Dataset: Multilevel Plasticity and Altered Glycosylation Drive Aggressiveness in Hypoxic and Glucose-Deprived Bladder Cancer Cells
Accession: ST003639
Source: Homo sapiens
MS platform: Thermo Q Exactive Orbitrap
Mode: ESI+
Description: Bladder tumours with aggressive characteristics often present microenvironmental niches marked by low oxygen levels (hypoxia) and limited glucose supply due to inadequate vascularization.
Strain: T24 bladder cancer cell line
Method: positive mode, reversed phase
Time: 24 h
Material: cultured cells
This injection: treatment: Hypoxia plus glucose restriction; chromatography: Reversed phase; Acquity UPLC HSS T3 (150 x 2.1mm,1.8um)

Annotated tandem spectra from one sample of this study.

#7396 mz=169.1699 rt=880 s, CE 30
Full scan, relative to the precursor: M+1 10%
86.097, 100 (C5H12N+) / 169.171, 47 (precursor) / 164.943, 27 / 127.836, 17 / 57.071, 17 (C4H9+) / 164.890, 16
Identity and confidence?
Composition C10H21N2+; not identified further. Class: Organonitrogen compounds. Estimated probability 0.99.

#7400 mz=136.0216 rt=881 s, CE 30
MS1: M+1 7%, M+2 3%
136.022, 100 (precursor) / 109.011, 3 (C6H5S+) / 107.053, 1
Which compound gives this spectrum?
Composition C7H6NS+; not identified further. Possibly formed in the source. Estimated probability 0.95.

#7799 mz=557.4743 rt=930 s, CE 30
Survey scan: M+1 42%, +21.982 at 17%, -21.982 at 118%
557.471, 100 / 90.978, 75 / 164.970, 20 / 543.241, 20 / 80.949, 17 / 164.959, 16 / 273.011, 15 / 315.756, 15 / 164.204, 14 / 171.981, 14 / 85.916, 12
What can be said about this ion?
No confident match or formula.

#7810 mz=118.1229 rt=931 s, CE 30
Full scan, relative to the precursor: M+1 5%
118.123, 100 (precursor) / 100.113, 63 (C6H14N+) / 72.082, 28 (C4H10N+) / 74.097, 10 (C4H12N+) / 91.055, 1 / 58.066, 1
What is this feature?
Composition C6H16NO+; not identified further. Class: Organonitrogen compounds. Possibly formed in the source. Estimated probability 1.00.

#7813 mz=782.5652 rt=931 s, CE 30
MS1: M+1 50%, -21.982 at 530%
86.097, 100 (C5H12N+) / 184.073, 98 / 146.982, 49 (C2H5NaO4P+) / 125.000, 20 / 60.082, 9 (C3H10N+) / 95.086, 9 (C7H11+) / 57.071, 8 (C4H9+) / 69.071, 8 (C5H9+) / 81.071, 8 (C6H9+) / 164.965, 7 / 659.837, 7 / 431.956, 7 / 71.074, 7 / 83.086, 7 (C6H11+) / 71.086, 6 (C5H11+) / 549.313, 6 / 290.004, 5 (C7H10NNaO8P+) / 290.994, 5 / 615.440, 5 / 67.055, 5 (C5H7+) / 90.977, 5 / 445.760, 4 / 219.096, 4 / 428.423, 4 (C28H55NNa+) / 541.084, 4 / 263.801, 4 / 79.055, 3
Annotation?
Composition C42H82NNaO8P+; not identified further. Class: Glycerophospholipids. Estimated probability 0.95.
